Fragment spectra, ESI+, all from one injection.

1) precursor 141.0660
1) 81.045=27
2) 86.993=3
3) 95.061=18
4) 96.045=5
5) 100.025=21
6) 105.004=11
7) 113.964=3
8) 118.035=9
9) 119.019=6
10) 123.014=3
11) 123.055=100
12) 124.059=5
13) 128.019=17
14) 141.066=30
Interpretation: Likely formula C6H8N2O2 ([M+H]+, ion C6H9N2O2+). (p = 0.97). RT = 0.3 min.
Ranked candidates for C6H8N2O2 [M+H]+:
  imidazole propionate, O=C(O)CCc1c[nH]cn1 (0.48)
  2-(1,2-dihydropyrazin-2-yl)acetic acid, O=C(O)CC1C=NC=CN1 (0.05)
  none of these (0.47)
Peak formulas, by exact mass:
  81.045 = C4H5N2+ (C2H4O2 lost)
  95.061 = C5H7N2+ (CH2O2 lost)
  96.045 = C5H6NO+ (CH3NO lost)
  123.055 = C6H7N2O+ (H2O lost)
  141.066 = C6H9N2O2+ precursor

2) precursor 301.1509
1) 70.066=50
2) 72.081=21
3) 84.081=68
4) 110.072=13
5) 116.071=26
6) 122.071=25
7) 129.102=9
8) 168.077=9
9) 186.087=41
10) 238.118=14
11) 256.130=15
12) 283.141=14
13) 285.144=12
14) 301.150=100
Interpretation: Best ion formula, uncertain: C12H21N4O5+. (p = 0.61). RT = 0.3 min.
Peak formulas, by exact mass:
  70.066 = C4H8N+
  72.081 = C4H10N+
  84.081 = C5H10N+
  110.072 = C5H8N3+ (C7H13NO5 lost)
  116.071 = C5H10NO2+ (C7H11N3O3 lost)
  122.071 = C6H8N3+ (C6H13NO5 lost)
  129.102 = C6H13N2O+ (C6H8N2O4 lost)
  168.077 = C7H10N3O2+ (C5H11NO3 lost)
  186.087 = C7H12N3O3+ (C5H9NO2 lost)
  238.118 = C11H16N3O3+ (CH5NO2 lost)
  256.130 = C11H18N3O4+ (CH3NO lost)
  283.141 = C12H19N4O4+ (H2O lost)
  301.150 = C12H21N4O5+ precursor

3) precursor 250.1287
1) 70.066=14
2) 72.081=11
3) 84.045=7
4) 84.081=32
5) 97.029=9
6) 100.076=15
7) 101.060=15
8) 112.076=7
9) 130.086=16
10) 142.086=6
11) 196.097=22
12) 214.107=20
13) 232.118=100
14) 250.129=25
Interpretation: Likely formula C10H19NO6 ([M+H]+, ion C10H20NO6+). (p = 0.90). RT = 0.3 min.
Ranked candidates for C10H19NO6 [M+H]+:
  CC(C)C(NCC1(O)OCC(O)C1O)C(=O)O (in silico) (0.12)
  CC(C)C(NCC(=O)C(O)C(O)CO)C(=O)O (0.08)
  none of these (0.80)
Peak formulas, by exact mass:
  70.066 = C4H8N+ (C6H12O6 lost)
  72.081 = C4H10N+ (C6H10O6 lost)
  84.045 = C4H6NO+ (C6H14O5 lost)
  84.081 = C5H10N+ (C5H10O6 lost)
  97.029 = C5H5O2+ (C5H15NO4 lost)
  100.076 = C5H10NO+ (C5H10O5 lost)
  101.060 = C5H9O2+ (C5H11NO4 lost)
  112.076 = C6H10NO+ (C4H10O5 lost)
  130.086 = C6H12NO2+ (C4H8O4 lost)
  142.086 = C7H12NO2+ (C3H8O4 lost)
  196.097 = C10H14NO3+ (3 H2O lost)
  214.107 = C10H16NO4+ (2 H2O lost)
  232.118 = C10H18NO5+ (H2O lost)
  250.129 = C10H20NO6+ precursor

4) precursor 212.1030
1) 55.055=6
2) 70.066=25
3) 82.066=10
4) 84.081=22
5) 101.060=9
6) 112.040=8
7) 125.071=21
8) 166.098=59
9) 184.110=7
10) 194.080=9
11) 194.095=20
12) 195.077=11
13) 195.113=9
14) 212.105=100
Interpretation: Unknown. RT = 0.4 min

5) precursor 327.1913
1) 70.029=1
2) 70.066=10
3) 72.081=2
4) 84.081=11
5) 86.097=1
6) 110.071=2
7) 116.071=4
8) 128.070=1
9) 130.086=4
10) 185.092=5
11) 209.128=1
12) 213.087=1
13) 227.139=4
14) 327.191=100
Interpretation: Best ion formula, uncertain: C16H27N2O5+. (p = 0.54). RT = 0.4 min.
Ranked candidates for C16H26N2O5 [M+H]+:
  CC(C)(C)OC(=O)N1CCCC(C(=O)N2CCCC2C(=O)O)C1 (0.45)
  none of these (0.55)
Peak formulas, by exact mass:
  70.029 = C3H4NO+
  70.066 = C4H8N+
  72.081 = C4H10N+
  84.081 = C5H10N+
  86.097 = C5H12N+
  116.071 = C5H10NO2+
  128.070 = C6H10NO2+ (C10H17NO3 lost)
  130.086 = C6H12NO2+ (C10H15NO3 lost)
  185.092 = C8H13N2O3+ (C8H14O2 lost)
  209.128 = C11H17N2O2+ (C5H10O3 lost)
  213.087 = C9H13N2O4+ (C7H14O lost)
  227.139 = C11H19N2O3+ (C5H8O2 lost)
  327.191 = C16H27N2O5+ precursor

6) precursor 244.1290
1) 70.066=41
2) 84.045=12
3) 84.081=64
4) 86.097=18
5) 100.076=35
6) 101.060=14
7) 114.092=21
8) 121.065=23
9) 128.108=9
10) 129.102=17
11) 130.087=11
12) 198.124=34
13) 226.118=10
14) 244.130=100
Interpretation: The ion is C10H18N3O4+. (p = 0.96). RT = 0.5 min.
Peak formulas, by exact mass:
  70.066 = C4H8N+ (C6H10N2O4 lost)
  84.045 = C4H6NO+ (C6H12N2O3 lost)
  84.081 = C5H10N+ (C5H8N2O4 lost)
  86.097 = C5H12N+ (C5H6N2O4 lost)
  100.076 = C5H10NO+ (C5H8N2O3 lost)
  101.060 = C5H9O2+ (C5H9N3O2 lost)
  114.092 = C6H12NO+ (C4H6N2O3 lost)
  121.065 = C8H9O+ (C2H9N3O3 lost)
  128.108 = C7H14NO+ (C3H4N2O3 lost)
  129.102 = C6H13N2O+ (C4H5NO3 lost)
  130.087 = C6H12NO2+ (C4H6N2O2 lost)
  198.124 = C9H16N3O2+ (CH2O2 lost)
  226.118 = C10H16N3O3+ (H2O lost)
  244.130 = C10H18N3O4+ precursor

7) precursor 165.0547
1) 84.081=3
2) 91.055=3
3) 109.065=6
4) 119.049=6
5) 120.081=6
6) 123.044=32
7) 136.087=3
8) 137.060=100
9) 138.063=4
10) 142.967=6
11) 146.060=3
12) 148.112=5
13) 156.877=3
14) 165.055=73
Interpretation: The ion is C9H9O3+. (p = 1.00). RT = 1.1 min.
Peak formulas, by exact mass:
  109.065 = C7H9O+ (C2O2 lost)
  119.049 = C8H7O+ (CH2O2 lost)
  123.044 = C7H7O2+ (C2H2O lost)
  137.060 = C8H9O2+ (CO lost)
  165.055 = C9H9O3+ precursor

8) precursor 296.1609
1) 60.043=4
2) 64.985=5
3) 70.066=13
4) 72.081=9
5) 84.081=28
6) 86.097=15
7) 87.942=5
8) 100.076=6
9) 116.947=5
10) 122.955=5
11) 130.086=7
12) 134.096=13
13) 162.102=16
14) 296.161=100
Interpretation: The ion is C14H22N3O4+. (p = 0.93). RT = 2.3 min.
Ranked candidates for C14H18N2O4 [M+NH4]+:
  tyrosyl-proline, NC(Cc1ccc(O)cc1)C(=O)N1CCCC1C(=O)O (0.15)
  prolyltyrosine, O=C(O)C(Cc1ccc(O)cc1)NC(=O)C1CCCN1 (0.05)
  none of these (0.80)
Peak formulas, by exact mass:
  70.066 = C4H8N+
  72.081 = C4H10N+
  84.081 = C5H10N+
  86.097 = C5H12N+
  100.076 = C5H10NO+ (C9H12N2O3 lost)
  130.086 = C6H12NO2+ (C8H10N2O2 lost)
  134.096 = C9H12N+ (C5H10N2O4 lost)
  162.102 = C9H12N3+ (C5H10O4 lost)
  296.161 = C14H22N3O4+ precursor

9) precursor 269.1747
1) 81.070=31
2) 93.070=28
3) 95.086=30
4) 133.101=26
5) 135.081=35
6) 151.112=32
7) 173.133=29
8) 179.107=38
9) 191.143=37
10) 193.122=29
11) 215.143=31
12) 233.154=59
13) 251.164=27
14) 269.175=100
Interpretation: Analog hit: Dihydroartemisinin | CC1CCC2C(C)C(O)OC3OC4(C)CCC1C32OO4 | [M+H-H2O]+ | delta +2.0157 | +H2. 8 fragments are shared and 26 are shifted. That gives C15H25O4+. The formula is firmer than the structure. RT = 2.3 min.
Peak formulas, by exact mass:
  81.070 = C6H9+ (C9H16O4 lost)
  93.070 = C7H9+ (C8H16O4 lost)
  95.086 = C7H11+ (C8H14O4 lost)
  133.101 = C10H13+ (C5H12O4 lost)
  135.081 = C9H11O+ (C6H14O3 lost)
  151.112 = C10H15O+ (C5H10O3 lost)
  173.133 = C13H17+ (C2H8O4 lost)
  191.143 = C13H19O+ (C2H6O3 lost)
  193.122 = C12H17O2+ (C3H8O2 lost)
  215.143 = C15H19O+ (3 H2O lost)
  233.154 = C15H21O2+ (2 H2O lost)
  251.164 = C15H23O3+ (H2O lost)
  269.175 = C15H25O4+ precursor

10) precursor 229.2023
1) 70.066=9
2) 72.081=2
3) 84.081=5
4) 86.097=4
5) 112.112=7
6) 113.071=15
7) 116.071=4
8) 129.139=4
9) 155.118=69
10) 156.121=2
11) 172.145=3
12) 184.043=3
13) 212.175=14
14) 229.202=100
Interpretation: Likely formula C11H24N4O ([M+H]+, ion C11H25N4O+). (p = 0.92). RT = 2.4 min.
Ranked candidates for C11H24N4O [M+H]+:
  NCCCNCCCCN1CCCNC1=O (in silico) (0.15)
  N-(3-aminopropyl)-N'-(3-isocyanatopropyl)butane-1,4-diamine, NCCCNCCCCNCCCN=C=O (0.03)
  none of these (0.82)
Peak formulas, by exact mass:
  70.066 = C4H8N+ (C7H17N3O lost)
  84.081 = C5H10N+ (C6H15N3O lost)
  86.097 = C5H12N+ (C6H13N3O lost)
  112.112 = C7H14N+ (C4H11N3O lost)
  113.071 = C5H9N2O+ (C6H16N2 lost)
  129.139 = C7H17N2+ (C4H8N2O lost)
  155.118 = C8H15N2O+ (C3H10N2 lost)
  172.145 = C8H18N3O+ (C3H7N lost)
  212.175 = C11H22N3O+ (NH3 lost)
  229.202 = C11H25N4O+ precursor

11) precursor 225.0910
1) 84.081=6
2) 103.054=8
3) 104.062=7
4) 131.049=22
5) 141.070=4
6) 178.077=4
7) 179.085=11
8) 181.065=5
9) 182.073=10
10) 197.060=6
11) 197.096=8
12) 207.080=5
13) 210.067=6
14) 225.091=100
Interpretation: Formula only (level 4): ion C15H13O2+; adduct uncertain. RT = 2.5 min.
Peak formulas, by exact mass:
  103.054 = C8H7+ (C7H6O2 lost)
  104.062 = C8H8+•
  131.049 = C9H7O+ (C6H6O lost)
  141.070 = C11H9+ (C4H4O2 lost)
  178.077 = C14H10+•
  179.085 = C14H11+ (CH2O2 lost)
  181.065 = C13H9O+ (C2H4O lost)
  182.073 = C13H10O+•
  197.060 = C13H9O2+ (C2H4 lost)
  197.096 = C14H13O+ (CO lost)
  207.080 = C15H11O+ (H2O lost)
  210.067 = C14H10O2+•
  225.091 = C15H13O2+ precursor

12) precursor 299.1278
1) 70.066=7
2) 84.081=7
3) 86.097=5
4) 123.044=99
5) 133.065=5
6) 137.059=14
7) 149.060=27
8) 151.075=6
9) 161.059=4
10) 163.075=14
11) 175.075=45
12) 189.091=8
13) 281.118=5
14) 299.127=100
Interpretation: The ion is C18H19O4+. (p = 1.00). RT = 2.5 min.
Peak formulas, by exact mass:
  123.044 = C7H7O2+ (C11H12O2 lost)
  133.065 = C9H9O+ (C9H10O3 lost)
  137.059 = C8H9O2+ (C10H10O2 lost)
  149.060 = C9H9O2+ (C9H10O2 lost)
  151.075 = C9H11O2+ (C9H8O2 lost)
  161.059 = C10H9O2+ (C8H10O2 lost)
  163.075 = C10H11O2+ (C8H8O2 lost)
  175.075 = C11H11O2+ (C7H8O2 lost)
  189.091 = C12H13O2+ (C6H6O2 lost)
  281.118 = C18H17O3+ (H2O lost)
  299.127 = C18H19O4+ precursor

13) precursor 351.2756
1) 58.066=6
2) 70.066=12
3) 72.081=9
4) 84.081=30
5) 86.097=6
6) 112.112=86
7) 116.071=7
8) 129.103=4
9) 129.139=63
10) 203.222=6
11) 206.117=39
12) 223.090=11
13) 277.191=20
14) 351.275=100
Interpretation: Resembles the [M+H-H2O]+ spectrum of FA 8:2;O amide of spermine (m/z 323.2805); the precursor differs by +CO. (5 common, 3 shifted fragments) Ion formula C19H35N4O2+. The link is tentative. RT = 2.6 min.
Peak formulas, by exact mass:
  58.066 = C3H8N+
  72.081 = C4H10N+
  84.081 = C5H10N+
  112.112 = C7H14N+
  129.139 = C7H17N2+
  206.117 = C12H16NO2+ (C7H19N3 lost)
  277.191 = C16H25N2O2+ (C3H10N2 lost)
  351.275 = C19H35N4O2+ precursor

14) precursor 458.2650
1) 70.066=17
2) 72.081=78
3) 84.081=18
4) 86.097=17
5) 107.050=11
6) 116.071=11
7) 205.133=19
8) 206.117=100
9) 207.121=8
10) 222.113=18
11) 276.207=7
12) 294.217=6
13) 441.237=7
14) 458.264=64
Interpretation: Likely formula C25H35N3O5 ([M+H]+, ion C25H36N3O5+). (p = 0.95). RT = 2.6 min.
Ranked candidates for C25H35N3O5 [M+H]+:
  NCCCCN(CCCNC(=O)CCc1ccc(O)cc1)C(=O)CCc1ccc(O)c(O)c1 (in silico) (0.10)
  NCCCCN(CCCNC(=O)CCc1ccc(O)c(O)c1)C(=O)CCc1ccc(O)cc1 (in silico) (0.06)
  none of these (0.84)
Peak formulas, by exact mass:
  70.066 = C4H8N+
  72.081 = C4H10N+
  84.081 = C5H10N+
  86.097 = C5H12N+
  107.050 = C7H7O+
  116.071 = C5H10NO2+
  205.133 = C12H17N2O+
  206.117 = C12H16NO2+
  222.113 = C12H16NO3+
  276.207 = C16H26N3O+ (C9H10O4 lost)
  294.217 = C16H28N3O2+ (C9H8O3 lost)
  441.237 = C25H33N2O5+ (NH3 lost)
  458.264 = C25H36N3O5+ precursor

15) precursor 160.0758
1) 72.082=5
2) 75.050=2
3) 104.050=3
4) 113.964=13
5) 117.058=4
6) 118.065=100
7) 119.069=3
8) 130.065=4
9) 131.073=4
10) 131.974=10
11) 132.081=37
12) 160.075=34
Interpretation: The ion is C10H10NO+. May be an in-source fragment. (p = 1.00). RT = 2.8 min.
Peak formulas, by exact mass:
  118.065 = C8H8N+ (C2H2O lost)
  132.081 = C9H10N+ (CO lost)
  160.075 = C10H10NO+ precursor

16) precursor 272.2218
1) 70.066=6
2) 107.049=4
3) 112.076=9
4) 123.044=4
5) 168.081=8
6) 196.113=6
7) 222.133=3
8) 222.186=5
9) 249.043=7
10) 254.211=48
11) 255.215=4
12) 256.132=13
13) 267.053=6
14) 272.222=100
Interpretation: The ion is C15H30NO3+. (p = 0.98). RT = 3.2 min.
Peak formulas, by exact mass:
  70.066 = C4H8N+
  107.049 = C7H7O+ (C8H23NO2 lost)
  112.076 = C6H10NO+ (C9H20O2 lost)
  123.044 = C7H7O2+ (C8H23NO lost)
  222.186 = C14H24NO+ (CH6O2 lost)
  254.211 = C15H28NO2+ (H2O lost)
  272.222 = C15H30NO3+ precursor

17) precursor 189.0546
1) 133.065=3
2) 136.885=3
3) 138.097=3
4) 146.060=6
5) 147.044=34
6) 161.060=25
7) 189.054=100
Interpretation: The ion is C11H9O3+. (p = 0.98). RT = 3.3 min.
Peak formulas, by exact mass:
  133.065 = C9H9O+ (C2O2 lost)
  147.044 = C9H7O2+ (C2H2O lost)
  161.060 = C10H9O2+ (CO lost)
  189.054 = C11H9O3+ precursor

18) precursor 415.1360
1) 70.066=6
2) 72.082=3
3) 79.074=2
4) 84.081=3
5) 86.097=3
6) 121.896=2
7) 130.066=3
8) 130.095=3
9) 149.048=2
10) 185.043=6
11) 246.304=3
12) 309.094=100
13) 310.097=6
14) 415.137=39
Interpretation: Likely formula C20H24O8 ([M+Na]+, ion C20H24NaO8+). (p = 0.92). RT = 3.5 min.
Peak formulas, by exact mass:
  185.043 = C6H10NaO5+
  309.094 = C13H18NaO7+ (C7H6O lost)
  415.137 = C20H24NaO8+ precursor

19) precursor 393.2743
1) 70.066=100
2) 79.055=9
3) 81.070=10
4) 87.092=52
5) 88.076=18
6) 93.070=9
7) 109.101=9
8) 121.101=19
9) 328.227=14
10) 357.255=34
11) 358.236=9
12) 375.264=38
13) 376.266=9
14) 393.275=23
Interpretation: Likely formula C22H36N2O4 ([M+H]+, ion C22H37N2O4+). (p = 0.84). RT = 4.2 min.
Peak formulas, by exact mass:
  70.066 = C4H8N+
  79.055 = C6H7+
  81.070 = C6H9+
  87.092 = C4H11N2+
  88.076 = C4H10NO+
  93.070 = C7H9+
  109.101 = C8H13+
  121.101 = C9H13+
  328.227 = C21H30NO2+ (CH7NO2 lost)
  357.255 = C22H33N2O2+ (2 H2O lost)
  375.264 = C22H35N2O3+ (H2O lost)
  393.275 = C22H37N2O4+ precursor

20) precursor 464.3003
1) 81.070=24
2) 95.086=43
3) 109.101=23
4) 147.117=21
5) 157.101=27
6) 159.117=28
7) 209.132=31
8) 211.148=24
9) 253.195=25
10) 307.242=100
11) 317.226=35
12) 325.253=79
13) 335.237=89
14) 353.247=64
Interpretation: The ion is C26H42NO6+. (p = 1.00). RT = 4.2 min.
Peak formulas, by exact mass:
  81.070 = C6H9+
  95.086 = C7H11+
  109.101 = C8H13+
  147.117 = C11H15+
  157.101 = C12H13+
  159.117 = C12H15+
  209.132 = C16H17+
  211.148 = C16H19+
  253.195 = C19H25+
  307.242 = C23H31+ (C3H11NO6 lost)
  317.226 = C24H29+ (C2H13NO6 lost)
  325.253 = C23H33O+ (C3H9NO5 lost)
  335.237 = C24H31O+ (C2H11NO5 lost)
  353.247 = C24H33O2+ (C2H9NO4 lost)

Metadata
Organism or sample type: Rattus norvegicus
Mass spectrometer: Q Exactive
Run details: latitude and longitude as deposited: 42.06 N, 87.67 W; strain: Sprague Dawley; extract: methanol-water methanol-water (1:1); treatment: prebiotic diet (GOS and polydextrose); time: time point 1; method: C18 reverse phase, positive mode, Q Exactive; material: feces
Dataset: ONR Primary - Stool and Plasma
